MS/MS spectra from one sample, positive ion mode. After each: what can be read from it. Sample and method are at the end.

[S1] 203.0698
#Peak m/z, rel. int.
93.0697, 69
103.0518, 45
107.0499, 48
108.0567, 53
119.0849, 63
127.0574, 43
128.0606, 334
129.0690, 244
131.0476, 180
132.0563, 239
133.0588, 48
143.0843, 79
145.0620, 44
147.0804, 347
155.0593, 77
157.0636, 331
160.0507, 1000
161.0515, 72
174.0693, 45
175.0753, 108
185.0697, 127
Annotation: Tentative composition C12H11O3+. This ion alone may not settle the call. Estimated probability 0.88. tR 3.9 min.

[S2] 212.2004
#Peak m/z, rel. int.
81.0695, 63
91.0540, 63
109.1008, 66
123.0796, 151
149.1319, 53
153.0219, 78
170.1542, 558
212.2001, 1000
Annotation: Fragment formulas: 170.1542 C10H20NO+, 109.1008 C8H13+, 81.0695 C6H9+. C13H26NO+; most likely C13H25NO as [M+H]+. No structure assigned. Estimated probability 0.96. tR 4.4 min.
Chance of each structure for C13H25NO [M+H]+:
  35% N-Ethyl-4-menthane-3-carboxamide, CCNC(=O)C1CC(C)CCC1C(C)C
  65% other

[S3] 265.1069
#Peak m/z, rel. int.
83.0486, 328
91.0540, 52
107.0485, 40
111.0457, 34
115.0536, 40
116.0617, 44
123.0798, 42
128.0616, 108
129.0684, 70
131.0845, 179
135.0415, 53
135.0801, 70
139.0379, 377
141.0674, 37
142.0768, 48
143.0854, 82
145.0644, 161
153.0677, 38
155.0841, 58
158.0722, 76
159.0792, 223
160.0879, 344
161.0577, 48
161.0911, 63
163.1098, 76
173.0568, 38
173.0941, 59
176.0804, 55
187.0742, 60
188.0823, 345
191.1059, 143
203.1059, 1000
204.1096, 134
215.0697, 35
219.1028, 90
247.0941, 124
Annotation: Fragments: 203.1059 C13H15O2+, 159.0792 C11H11O+, 145.0644 C10H9O+, 139.0379 C7H7O3+, 131.0845 C10H11+, 83.0486 C5H7O+. Composition C14H17O5+; not identified further. Estimated probability 1.00. tR 3.6 min.

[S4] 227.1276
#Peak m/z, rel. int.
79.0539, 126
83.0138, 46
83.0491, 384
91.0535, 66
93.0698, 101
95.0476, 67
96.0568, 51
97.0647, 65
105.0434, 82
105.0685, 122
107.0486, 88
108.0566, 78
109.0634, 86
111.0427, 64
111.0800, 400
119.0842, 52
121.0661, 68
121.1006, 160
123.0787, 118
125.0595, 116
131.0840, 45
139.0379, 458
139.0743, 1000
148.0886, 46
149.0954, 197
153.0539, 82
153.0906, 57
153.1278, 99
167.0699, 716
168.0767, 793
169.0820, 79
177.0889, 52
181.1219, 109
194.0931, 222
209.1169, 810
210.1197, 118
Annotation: Main product ions: 209.1169 C12H17O3+, 167.0699 C9H11O3+, 139.0743 C8H11O2+, 139.0379 C7H7O3+, 111.0800 C7H11O+, 83.0491 C5H7O+. C12H19O4+; most likely C12H18O4 as [M+H]+. No structure assigned. Estimated probability 0.94. tR 3.2 min.
Chance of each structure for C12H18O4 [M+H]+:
  30% Scopupyrone, COc1cc(C(C)CC(C)O)oc(=O)c1C
  70% other

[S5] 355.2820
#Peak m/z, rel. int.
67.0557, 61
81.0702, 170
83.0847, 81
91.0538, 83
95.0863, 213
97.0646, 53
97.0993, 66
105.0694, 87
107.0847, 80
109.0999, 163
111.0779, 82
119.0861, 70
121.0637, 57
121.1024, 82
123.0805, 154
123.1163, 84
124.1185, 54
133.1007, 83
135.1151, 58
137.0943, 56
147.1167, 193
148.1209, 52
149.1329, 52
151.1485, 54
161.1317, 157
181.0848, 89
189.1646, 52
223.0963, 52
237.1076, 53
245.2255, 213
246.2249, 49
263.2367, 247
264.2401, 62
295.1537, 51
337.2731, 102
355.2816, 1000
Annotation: Peaks explained: 263.2367 C18H31O+, 245.2255 C18H29+, 147.1167 C11H15+, 109.0999 C8H13+, 95.0863 C7H11+, 81.0702 C6H9+. [M+H]+ of C21H38O4. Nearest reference: MG 18:2; the fit is partial. Double-bond position and branching are not determined. Belongs to monoacylglycerol. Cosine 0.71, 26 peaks. tR 5.8 min.

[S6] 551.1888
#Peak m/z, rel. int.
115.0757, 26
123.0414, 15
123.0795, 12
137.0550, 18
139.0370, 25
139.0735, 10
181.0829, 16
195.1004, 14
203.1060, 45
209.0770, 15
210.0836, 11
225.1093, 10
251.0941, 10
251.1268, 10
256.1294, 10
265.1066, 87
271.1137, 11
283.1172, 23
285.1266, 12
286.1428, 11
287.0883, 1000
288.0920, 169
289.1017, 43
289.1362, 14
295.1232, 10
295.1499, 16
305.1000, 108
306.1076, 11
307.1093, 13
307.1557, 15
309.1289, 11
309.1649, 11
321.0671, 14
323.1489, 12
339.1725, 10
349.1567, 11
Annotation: Main product ions: 287.0883 C14H16NaO5+, 265.1066 C14H17O5+, 203.1060 C13H15O2+. Composition C28H32NaO10+; not identified further. Estimated probability 0.96. tR 3.6 min.

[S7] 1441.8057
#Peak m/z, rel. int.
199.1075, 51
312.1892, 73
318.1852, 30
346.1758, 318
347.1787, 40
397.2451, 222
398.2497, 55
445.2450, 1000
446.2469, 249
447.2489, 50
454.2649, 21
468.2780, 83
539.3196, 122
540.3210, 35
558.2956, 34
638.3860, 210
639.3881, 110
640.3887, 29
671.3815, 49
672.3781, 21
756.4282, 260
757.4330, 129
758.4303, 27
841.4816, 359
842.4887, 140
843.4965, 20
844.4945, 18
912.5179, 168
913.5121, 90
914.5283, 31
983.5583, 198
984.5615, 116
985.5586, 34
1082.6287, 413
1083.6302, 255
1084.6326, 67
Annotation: Unknown. tR 5.3 min.

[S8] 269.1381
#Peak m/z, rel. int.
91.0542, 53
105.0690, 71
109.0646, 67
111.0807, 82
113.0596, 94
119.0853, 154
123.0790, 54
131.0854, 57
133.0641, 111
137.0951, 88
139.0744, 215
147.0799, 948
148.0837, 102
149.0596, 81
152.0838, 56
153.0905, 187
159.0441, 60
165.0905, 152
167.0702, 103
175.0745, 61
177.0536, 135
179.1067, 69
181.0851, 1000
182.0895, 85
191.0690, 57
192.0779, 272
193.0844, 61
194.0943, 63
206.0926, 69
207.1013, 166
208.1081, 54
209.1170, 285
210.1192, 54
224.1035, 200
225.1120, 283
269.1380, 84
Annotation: Fragments: 225.1120 C12H17O4+, 209.1170 C12H17O3+, 147.0799 C10H11O+, 139.0744 C8H11O2+. Composition C14H21O5+; not identified further. Estimated probability 0.97. tR 3.2 min.

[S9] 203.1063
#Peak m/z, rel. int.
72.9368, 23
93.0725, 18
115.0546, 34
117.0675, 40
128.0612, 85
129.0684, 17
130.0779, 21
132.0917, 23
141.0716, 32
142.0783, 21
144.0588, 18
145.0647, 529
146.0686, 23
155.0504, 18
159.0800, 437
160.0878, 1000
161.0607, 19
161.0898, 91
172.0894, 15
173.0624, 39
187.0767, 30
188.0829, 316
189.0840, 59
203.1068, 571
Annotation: Peaks explained: 159.0800 C11H11O+, 145.0647 C10H9O+. Composition C13H15O2+; not identified further. Estimated probability 1.00. Co-elutes with S3, which gives this ion as a fragment: possibly formed in the source. tR 3.6 min.

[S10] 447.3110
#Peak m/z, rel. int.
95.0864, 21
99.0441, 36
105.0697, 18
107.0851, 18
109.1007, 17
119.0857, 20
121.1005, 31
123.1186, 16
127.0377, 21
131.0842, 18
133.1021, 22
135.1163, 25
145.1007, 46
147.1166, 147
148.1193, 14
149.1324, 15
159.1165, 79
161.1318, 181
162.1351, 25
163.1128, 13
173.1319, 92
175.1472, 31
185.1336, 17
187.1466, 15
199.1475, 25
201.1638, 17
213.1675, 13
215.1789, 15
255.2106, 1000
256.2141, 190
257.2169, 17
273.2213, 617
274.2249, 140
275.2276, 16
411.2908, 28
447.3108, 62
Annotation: C27H43O5+; most likely C27H42O5 as [M+H]+. No structure assigned. Likely class: Steroids and steroid derivatives. Estimated probability 0.97. tR 5.3 min.
Chance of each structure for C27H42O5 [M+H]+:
  30% CC1COC2(OC3CC4C5CCC6CC(O)CCC6(C)C5CCC4(C)C3C2C)C(O)C1=O
  4% CC1C2C(CC3C4CCC5CC(O)CCC5(C)C4CCC32C)OC12CCC(C(=O)O)CO2 (in silico)
  66% other

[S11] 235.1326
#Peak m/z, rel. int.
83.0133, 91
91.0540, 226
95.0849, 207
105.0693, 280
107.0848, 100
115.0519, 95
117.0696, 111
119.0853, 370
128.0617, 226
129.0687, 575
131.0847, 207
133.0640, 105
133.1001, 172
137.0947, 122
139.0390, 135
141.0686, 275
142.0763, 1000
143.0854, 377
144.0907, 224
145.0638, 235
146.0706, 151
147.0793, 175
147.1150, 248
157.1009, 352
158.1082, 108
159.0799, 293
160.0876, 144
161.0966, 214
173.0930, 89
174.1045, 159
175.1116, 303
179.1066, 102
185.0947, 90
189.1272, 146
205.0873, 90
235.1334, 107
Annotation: Peaks explained: 143.0854 C11H11+, 129.0687 C10H9+, 119.0853 C9H11+. Level 3: related to the [M+H-H2O]+ ion of Aerugidiol, CC1=CC(=O)C(=C(C)C)CC2C(C)(O)CCC12O, with +O -CH2 (+1.9793 Da). (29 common, 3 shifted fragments) That gives C14H19O3+. Treat the relationship as a lead only. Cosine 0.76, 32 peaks. tR 4.6 min.

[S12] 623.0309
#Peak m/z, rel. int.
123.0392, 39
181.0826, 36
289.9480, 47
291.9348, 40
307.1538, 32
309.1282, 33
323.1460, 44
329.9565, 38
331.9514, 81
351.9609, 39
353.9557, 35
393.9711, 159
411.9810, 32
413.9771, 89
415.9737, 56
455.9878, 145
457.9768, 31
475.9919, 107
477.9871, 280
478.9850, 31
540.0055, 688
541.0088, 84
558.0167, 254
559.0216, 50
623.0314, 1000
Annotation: No annotation. tR 3.4 min.

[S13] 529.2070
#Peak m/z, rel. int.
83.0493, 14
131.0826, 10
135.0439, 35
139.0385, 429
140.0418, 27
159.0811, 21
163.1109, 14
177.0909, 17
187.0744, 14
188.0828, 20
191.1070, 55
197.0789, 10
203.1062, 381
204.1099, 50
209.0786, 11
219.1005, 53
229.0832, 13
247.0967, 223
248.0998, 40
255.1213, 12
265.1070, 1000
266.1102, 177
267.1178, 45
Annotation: Composition C28H33O10+; not identified further. Estimated probability 0.99. tR 3.6 min.

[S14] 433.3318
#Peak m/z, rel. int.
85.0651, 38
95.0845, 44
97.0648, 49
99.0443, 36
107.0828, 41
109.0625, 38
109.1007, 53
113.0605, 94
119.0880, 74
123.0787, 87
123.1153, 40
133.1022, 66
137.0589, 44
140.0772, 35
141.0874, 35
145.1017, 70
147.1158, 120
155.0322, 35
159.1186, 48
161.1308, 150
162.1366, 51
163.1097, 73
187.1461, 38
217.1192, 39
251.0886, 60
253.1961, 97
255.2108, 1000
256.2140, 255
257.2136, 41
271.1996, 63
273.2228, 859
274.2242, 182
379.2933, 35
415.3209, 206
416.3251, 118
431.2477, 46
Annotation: Fragments: 415.3209 C27H43O3+, 273.2228 C19H29O+, 255.2108 C19H27+, 147.1158 C11H15+, 145.1017 C11H13+, 113.0605 C6H9O2+. C27H45O4+; most likely C27H44O4 as [M+H]+. No structure assigned. Estimated probability 0.95. tR 5.2 min.

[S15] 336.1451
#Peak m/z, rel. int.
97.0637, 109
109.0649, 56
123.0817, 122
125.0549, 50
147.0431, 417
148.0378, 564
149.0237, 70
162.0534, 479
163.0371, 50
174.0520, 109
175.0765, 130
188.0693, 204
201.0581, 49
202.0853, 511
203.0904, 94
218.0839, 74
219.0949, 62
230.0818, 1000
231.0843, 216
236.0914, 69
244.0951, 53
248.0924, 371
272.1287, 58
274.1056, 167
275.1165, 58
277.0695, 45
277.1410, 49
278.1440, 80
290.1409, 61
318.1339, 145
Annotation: Fragment formulas: 230.0818 C13H12NO3+, 202.0853 C12H12NO2+, 148.0378 C8H6NO2+. C17H22NO6+; most likely C17H21NO6 as [M+H]+. No structure assigned. Estimated probability 0.85. tR 3.1 min.

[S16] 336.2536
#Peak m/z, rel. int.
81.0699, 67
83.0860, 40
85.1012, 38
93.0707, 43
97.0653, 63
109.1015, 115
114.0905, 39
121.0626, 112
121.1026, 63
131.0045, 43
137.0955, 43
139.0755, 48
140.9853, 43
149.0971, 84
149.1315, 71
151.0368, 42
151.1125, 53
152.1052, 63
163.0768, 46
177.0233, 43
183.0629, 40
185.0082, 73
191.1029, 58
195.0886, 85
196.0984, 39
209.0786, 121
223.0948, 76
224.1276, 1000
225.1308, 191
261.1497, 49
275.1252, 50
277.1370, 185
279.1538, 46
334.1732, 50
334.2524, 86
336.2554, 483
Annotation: Main product ions: 224.1276 C12H18NO3+, 149.1315 C11H17+, 109.1015 C8H13+. Composition C20H34NO3+; not identified further. Estimated probability 1.00. tR 6.0 min.

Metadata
Source: Talaromyces minioluteus
Instrument: impact HD
Preparation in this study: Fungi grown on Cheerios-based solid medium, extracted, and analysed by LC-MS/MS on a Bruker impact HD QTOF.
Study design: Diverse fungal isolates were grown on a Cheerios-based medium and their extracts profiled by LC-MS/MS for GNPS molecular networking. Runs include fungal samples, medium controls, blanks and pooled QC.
Medium: Cheerios-based medium
Material: fungal culture extract
Data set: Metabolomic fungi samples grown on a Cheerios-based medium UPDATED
